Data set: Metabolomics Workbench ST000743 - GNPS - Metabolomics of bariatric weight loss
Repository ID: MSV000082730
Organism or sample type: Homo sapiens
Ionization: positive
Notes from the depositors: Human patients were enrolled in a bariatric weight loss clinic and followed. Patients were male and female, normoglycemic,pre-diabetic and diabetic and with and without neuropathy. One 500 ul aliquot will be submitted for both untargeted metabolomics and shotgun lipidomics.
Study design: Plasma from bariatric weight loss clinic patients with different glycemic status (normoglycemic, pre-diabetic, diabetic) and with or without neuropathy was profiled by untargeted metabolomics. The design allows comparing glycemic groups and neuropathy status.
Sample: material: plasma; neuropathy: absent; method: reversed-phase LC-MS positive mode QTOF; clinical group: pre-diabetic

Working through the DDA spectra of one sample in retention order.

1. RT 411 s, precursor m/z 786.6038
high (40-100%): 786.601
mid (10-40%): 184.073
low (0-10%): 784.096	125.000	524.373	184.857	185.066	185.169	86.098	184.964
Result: Fragments are those of a phosphatidylcholine. Mass fits PC 36:2, C44H84NO8P, as [M+H]+. Only the total of carbons and double bonds is known.
Fragment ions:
- 125.000 = C2H6O4P+
- 184.073 = C5H15NO4P+
- 524.373 = C26H55NO7P+
- 786.601 = C44H85NO8P+ precursor

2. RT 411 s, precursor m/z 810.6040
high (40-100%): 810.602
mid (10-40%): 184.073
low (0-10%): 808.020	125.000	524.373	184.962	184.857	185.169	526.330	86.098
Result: PC 38:4, C46H84NO8P, [M+H]+; phosphatidylcholine by its class-specific fragments.
Fragment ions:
- 125.000 = C2H6O4P+
- 184.073 = C5H15NO4P+
- 524.373 = C26H55NO7P+
- 526.330 = C28H49NO6P+
- 810.602 = C46H85NO8P+ precursor

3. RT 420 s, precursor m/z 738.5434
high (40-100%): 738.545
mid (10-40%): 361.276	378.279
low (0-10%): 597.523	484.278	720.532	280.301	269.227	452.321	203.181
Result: Likely formula C42H76NO7P ([M+H]+, ion C42H77NO7P+).
Fragment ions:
- 203.181 = C15H23+
- 269.227 = C20H29+
- 280.301 = C19H38N+
- 361.276 = C23H37O3+
- 597.523 = C40H69O3+
- 720.532 = C42H75NO6P+
- 738.545 = C42H77NO7P+ precursor

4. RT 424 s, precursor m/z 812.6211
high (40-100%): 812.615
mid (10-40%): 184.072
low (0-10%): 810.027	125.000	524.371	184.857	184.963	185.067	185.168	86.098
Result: [M+H]+ of PC 38:3, C46H86NO8P (rule-based lipid annotation).
Fragment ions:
- 125.000 = C2H6O4P+
- 184.072 = C5H15NO4P+
- 524.371 = C26H55NO7P+
- 812.615 = C46H87NO8P+ precursor

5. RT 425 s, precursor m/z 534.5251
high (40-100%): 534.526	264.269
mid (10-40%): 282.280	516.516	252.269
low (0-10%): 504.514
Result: Composition C35H68NO2+; not identified further. Likely class: Sphingolipids.
Fragment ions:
- 252.269 = C17H34N+
- 264.269 = C18H34N+
- 282.280 = C18H36NO+
- 504.514 = C34H66NO+
- 516.516 = C35H66NO+
- 534.526 = C35H68NO2+ precursor

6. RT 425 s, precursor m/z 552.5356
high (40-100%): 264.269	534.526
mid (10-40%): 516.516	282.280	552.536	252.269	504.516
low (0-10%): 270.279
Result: Cer 18:1;O2/17:0, C35H69NO3, [M+H]+; ceramide by its class-specific fragments.
Fragment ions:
- 252.269 = C17H34N+
- 264.269 = C18H34N+
- 270.279 = C17H36NO+
- 282.280 = C18H36NO+
- 504.516 = C34H66NO+
- 516.516 = C35H66NO+
- 534.526 = C35H68NO2+
- 552.536 = C35H70NO3+ precursor

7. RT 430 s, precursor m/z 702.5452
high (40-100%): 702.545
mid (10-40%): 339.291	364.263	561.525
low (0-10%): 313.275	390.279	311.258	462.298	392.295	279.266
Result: Likely formula C39H76NO7P ([M+H]+, ion C39H77NO7P+).
Fragment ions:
- 311.258 = C19H35O3+
- 313.275 = C19H37O3+
- 339.291 = C21H39O3+
- 390.279 = C20H41NO4P+
- 462.298 = C23H45NO6P+
- 561.525 = C37H69O3+
- 702.545 = C39H77NO7P+ precursor

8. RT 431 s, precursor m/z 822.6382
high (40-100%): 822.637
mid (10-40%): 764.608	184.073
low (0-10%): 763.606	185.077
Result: Lipid: PC O-40:5 (C48H88NO7P, [M+H]+). Only the total of carbons and double bonds is known.
Fragment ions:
- 184.073 = C5H15NO4P+
- 764.608 = C46H85O6P+•
- 822.637 = C48H89NO7P+ precursor

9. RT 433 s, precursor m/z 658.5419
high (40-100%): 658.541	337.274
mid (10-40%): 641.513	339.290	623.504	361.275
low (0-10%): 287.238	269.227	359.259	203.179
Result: Level 3: DG 38:6 | C41H68O5 | [M+NH4]+. Sum composition; the individual chains are not resolved.
Fragment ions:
- 203.179 = C15H23+
- 269.227 = C20H29+
- 287.238 = C20H31O+
- 337.274 = C21H37O3+
- 339.290 = C21H39O3+
- 359.259 = C23H35O3+
- 361.275 = C23H37O3+
- 623.504 = C41H67O4+
- 641.513 = C41H69O5+
- 658.541 = C41H72NO5+ precursor

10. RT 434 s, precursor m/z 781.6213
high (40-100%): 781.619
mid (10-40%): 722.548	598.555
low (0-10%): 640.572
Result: Likely formula C43H87N2O6P ([M+Na]+, ion C43H87N2NaO6P+).
Fragment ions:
- 722.548 = C40H78NNaO6P+
- 781.619 = C43H87N2NaO6P+ precursor

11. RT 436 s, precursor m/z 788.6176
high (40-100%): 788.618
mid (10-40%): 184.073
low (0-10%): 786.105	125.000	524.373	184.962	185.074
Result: PC 36:1, C44H86NO8P, [M+H]+; phosphatidylcholine by its class-specific fragments. Only the total of carbons and double bonds is known.
Fragment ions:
- 125.000 = C2H6O4P+
- 184.073 = C5H15NO4P+
- 524.373 = C26H55NO7P+
- 788.618 = C44H87NO8P+ precursor

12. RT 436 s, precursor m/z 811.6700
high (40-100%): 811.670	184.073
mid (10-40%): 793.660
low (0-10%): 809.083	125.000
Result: Lipid: SM 42:3;O2 (C47H91N2O6P, [M+H]+). Sum composition; the individual chains are not resolved.
Fragment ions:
- 125.000 = C2H6O4P+
- 184.073 = C5H15NO4P+
- 793.660 = C47H90N2O5P+
- 811.670 = C47H92N2O6P+ precursor

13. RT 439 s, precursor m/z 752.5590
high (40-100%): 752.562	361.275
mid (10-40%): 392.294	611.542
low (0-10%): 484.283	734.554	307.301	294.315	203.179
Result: Lipid PE O-38:5 (C43H78NO7P, [M+H]+); chains and positions are not fixed.
Fragment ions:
- 203.179 = C15H23+
- 294.315 = C20H40N+
- 307.301 = C21H39O+
- 361.275 = C23H37O3+
- 484.283 = C25H43NO6P+
- 611.542 = C41H71O3+
- 752.562 = C43H79NO7P+ precursor

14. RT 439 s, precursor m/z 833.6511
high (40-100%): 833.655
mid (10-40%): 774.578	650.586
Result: Lipid SM 42:3;O2 (C47H91N2O6P, [M+Na]+); chains and positions are not fixed.
Fragment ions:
- 774.578 = C44H82NNaO6P+
- 833.655 = C47H91N2NaO6P+ precursor

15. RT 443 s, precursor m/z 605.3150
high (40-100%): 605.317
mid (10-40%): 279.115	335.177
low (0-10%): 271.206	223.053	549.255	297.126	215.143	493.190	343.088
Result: Level 2: Bis (2,4-di-tert-butylphenyl) pentaerythritol diphosphite | C33H50O6P2 | [M+H]+ | CC(C)(C)c1ccc(OP2OCC3(CO2)COP(Oc2ccc(C(C)(C)C)cc2C(C)(C)C)OC3)c(C(C)(C)C)c1.
Fragment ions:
- 215.143 = C15H19O+
- 223.053 = C11H12O3P+
- 271.206 = C19H27O+
- 279.115 = C15H20O3P+
- 605.317 = C33H51O6P2+ precursor

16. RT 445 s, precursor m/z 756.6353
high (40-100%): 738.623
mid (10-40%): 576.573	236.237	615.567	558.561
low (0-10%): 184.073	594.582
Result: Likely formula C44H85NO8 ([M+H]+, ion C44H86NO8+).
Fragment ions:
- 236.237 = C16H30N+
- 558.561 = C38H72NO+
- 576.573 = C38H74NO2+
- 594.582 = C38H76NO3+
- 738.623 = C44H84NO7+

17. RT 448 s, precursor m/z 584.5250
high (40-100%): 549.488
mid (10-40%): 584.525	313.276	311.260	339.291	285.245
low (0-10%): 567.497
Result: Likely formula C35H66O5 ([M+NH4]+, ion C35H70NO5+). Likely class: Glycerolipids.
Fragment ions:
- 285.245 = C20H31N+•
- 311.260 = C19H35O3+
- 313.276 = C19H37O3+
- 339.291 = C21H39O3+
- 549.488 = C35H65O4+
- 567.497 = C35H67O5+
- 584.525 = C35H70NO5+ precursor

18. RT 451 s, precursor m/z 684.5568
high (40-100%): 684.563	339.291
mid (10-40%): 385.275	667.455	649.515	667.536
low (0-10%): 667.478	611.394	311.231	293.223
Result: [M+NH4]+ of DG 18:1_22:6, C43H70O5 (rule-based lipid annotation). Chain lengths come from the fragments; sn-positions and double-bond positions are open.
Fragment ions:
- 339.291 = C21H39O3+
- 385.275 = C25H37O3+
- 684.563 = C43H74NO5+ precursor

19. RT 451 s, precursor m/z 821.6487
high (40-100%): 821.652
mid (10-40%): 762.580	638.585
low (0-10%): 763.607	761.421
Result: Likely formula C46H91N2O6P ([M+Na]+, ion C46H91N2NaO6P+). Likely class: Sphingolipids.
Fragment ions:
- 762.580 = C43H82NNaO6P+
- 821.652 = C46H91N2NaO6P+ precursor

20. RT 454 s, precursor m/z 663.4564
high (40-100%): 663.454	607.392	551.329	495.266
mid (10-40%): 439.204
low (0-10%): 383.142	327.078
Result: [M+H]+, C42H63O4P, CC(C)(C)c1ccc(OP(=O)(Oc2ccc(C(C)(C)C)cc2C(C)(C)C)Oc2ccc(C(C)(C)C)cc2C(C)(C)C)c(C(C)(C)C)c1, Tris(2,4-di-tert-butylphenyl)phosphate [level 2] Isomers are not excluded.
Fragment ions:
- 383.142 = C22H24O4P+
- 439.204 = C26H32O4P+
- 495.266 = C30H40O4P+
- 551.329 = C34H48O4P+
- 607.392 = C38H56O4P+
- 663.454 = C42H64O4P+ precursor

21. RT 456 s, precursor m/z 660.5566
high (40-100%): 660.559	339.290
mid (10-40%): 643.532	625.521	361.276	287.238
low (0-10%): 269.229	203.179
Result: Fragments are those of a diacylglycerol. Mass fits DG 18:1_20:4, C41H70O5, as [M+NH4]+.
Fragment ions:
- 203.179 = C15H23+
- 287.238 = C20H31O+
- 339.290 = C21H39O3+
- 361.276 = C23H37O3+
- 625.521 = C41H69O4+
- 643.532 = C41H71O5+
- 660.559 = C41H74NO5+ precursor

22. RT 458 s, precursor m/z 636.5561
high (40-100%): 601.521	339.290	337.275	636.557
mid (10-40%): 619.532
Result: Fragments are those of a diacylglycerol. Mass fits DG 18:1_18:2, C39H70O5, as [M+NH4]+.
Fragment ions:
- 337.275 = C21H37O3+
- 339.290 = C21H39O3+
- 601.521 = C39H69O4+
- 619.532 = C39H71O5+
- 636.557 = C39H74NO5+ precursor

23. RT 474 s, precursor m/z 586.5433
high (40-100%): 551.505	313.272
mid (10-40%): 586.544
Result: diacylglycerol; DG 16:0_16:0; C35H68O5; [M+NH4]+.
Fragment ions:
- 313.272 = C19H37O3+
- 551.505 = C35H67O4+
- 586.544 = C35H72NO5+ precursor

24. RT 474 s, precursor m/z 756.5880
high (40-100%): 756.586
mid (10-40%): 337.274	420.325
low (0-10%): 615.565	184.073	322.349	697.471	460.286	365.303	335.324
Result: Composition C43H83NO7P+; not identified further.
Fragment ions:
- 184.073 = C5H15NO4P+
- 322.349 = C22H44N+
- 337.274 = C21H37O3+
- 420.325 = C22H47NO4P+
- 756.586 = C43H83NO7P+ precursor

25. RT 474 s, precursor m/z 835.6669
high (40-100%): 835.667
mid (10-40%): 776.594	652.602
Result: Lipid SM 42:2;O2 (C47H93N2O6P, [M+Na]+); chains and positions are not fixed.
Fragment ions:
- 776.594 = C44H84NNaO6P+
- 835.667 = C47H93N2NaO6P+ precursor

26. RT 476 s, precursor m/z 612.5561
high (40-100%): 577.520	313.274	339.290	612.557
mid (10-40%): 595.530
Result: Fragments are those of a diacylglycerol. Mass fits DG 16:0_18:1, C37H70O5, as [M+NH4]+. Double-bond positions are not determined.
Fragment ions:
- 313.274 = C19H37O3+
- 339.290 = C21H39O3+
- 577.520 = C37H69O4+
- 595.530 = C37H71O5+
- 612.557 = C37H74NO5+ precursor

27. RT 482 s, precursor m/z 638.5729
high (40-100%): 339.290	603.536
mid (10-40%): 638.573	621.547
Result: Head-group and chain ions give diacylglycerol: DG 18:1_18:1, C39H72O5, [M+NH4]+.
Fragment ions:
- 339.290 = C21H39O3+
- 603.536 = C39H71O4+
- 621.547 = C39H73O5+
- 638.573 = C39H76NO5+ precursor

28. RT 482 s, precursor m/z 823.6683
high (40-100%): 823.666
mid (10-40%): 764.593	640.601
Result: Likely formula C46H93N2O6P ([M+Na]+, ion C46H93N2NaO6P+).
Fragment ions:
- 764.593 = C43H84NNaO6P+
- 823.666 = C46H93N2NaO6P+ precursor

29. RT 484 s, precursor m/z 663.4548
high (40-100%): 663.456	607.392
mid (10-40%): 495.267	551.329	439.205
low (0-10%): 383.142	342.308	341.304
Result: C42H63O4P, seen as [M+H]+. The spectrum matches Tris(2,4-di-tert-butylphenyl)phosphate, CC(C)(C)c1ccc(OP(=O)(Oc2ccc(C(C)(C)C)cc2C(C)(C)C)Oc2ccc(C(C)(C)C)cc2C(C)(C)C)c(C(C)(C)C)c1 (MSI level 2).
Fragment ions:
- 383.142 = C22H24O4P+
- 439.205 = C26H32O4P+
- 495.267 = C30H40O4P+
- 551.329 = C34H48O4P+
- 607.392 = C38H56O4P+
- 663.456 = C42H64O4P+ precursor

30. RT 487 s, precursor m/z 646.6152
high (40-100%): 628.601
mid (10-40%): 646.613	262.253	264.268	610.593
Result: Likely formula C42H79NO3 ([M+H]+, ion C42H80NO3+).
Fragment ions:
- 262.253 = C18H32N+
- 264.268 = C18H34N+
- 610.593 = C42H76NO+
- 628.601 = C42H78NO2+
- 646.613 = C42H80NO3+ precursor

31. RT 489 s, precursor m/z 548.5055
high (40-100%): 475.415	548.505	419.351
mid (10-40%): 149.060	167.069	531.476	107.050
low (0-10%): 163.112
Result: Composition C35H66NO3+; not identified further.
Fragment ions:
- 107.050 = C7H7O+
- 149.060 = C9H9O2+
- 163.112 = C11H15O+
- 419.351 = C27H47O3+
- 475.415 = C31H55O3+
- 531.476 = C35H63O3+
- 548.505 = C35H66NO3+ precursor

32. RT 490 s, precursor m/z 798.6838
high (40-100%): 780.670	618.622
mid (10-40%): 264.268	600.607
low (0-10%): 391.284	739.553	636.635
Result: Likely formula C47H91NO8 ([M+H]+, ion C47H92NO8+).
Fragment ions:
- 264.268 = C18H34N+
- 391.284 = C24H39O4+
- 600.607 = C41H78NO+
- 618.622 = C41H80NO2+
- 780.670 = C47H90NO7+

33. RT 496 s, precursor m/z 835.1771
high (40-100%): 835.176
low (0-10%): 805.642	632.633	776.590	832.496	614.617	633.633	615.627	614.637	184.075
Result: Unassigned.

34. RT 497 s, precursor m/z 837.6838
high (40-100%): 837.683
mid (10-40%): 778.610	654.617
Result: Lipid SM 42:1;O2 (C47H95N2O6P, [M+Na]+); chains and positions are not fixed.
Fragment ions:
- 778.610 = C44H86NNaO6P+
- 837.683 = C47H95N2NaO6P+ precursor

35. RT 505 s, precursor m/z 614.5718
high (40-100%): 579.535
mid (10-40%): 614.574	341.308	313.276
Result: Best ion formula, uncertain: C37H76NO5+.
Fragment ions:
- 313.276 = C19H37O3+
- 579.535 = C37H71O4+
- 614.574 = C37H76NO5+ precursor

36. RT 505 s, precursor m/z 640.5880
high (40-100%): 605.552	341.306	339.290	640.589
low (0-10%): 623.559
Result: DG 18:0_18:1, C39H74O5, [M+NH4]+; diacylglycerol by its class-specific fragments. Double-bond positions are not determined.
Fragment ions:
- 339.290 = C21H39O3+
- 341.306 = C21H41O3+
- 605.552 = C39H73O4+
- 623.559 = C39H75O5+
- 640.589 = C39H78NO5+ precursor

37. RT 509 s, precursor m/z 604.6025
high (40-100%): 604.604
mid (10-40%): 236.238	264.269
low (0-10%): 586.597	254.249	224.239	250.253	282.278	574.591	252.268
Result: Composition C40H78NO2+; not identified further.
Fragment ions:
- 224.239 = C15H30N+
- 236.238 = C16H30N+
- 250.253 = C17H32N+
- 252.268 = C17H34N+
- 254.249 = C16H32NO+
- 264.269 = C18H34N+
- 282.278 = C18H36NO+
- 574.591 = C39H76NO+
- 604.604 = C40H78NO2+ precursor

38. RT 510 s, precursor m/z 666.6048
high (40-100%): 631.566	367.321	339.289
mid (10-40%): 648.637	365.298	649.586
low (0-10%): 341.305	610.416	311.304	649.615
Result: [M+NH4]+ of DG 18:1_20:1, C41H76O5 (rule-based lipid annotation).
Fragment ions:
- 339.289 = C21H39O3+
- 341.305 = C21H41O3+
- 367.321 = C23H43O3+
- 631.566 = C41H75O4+
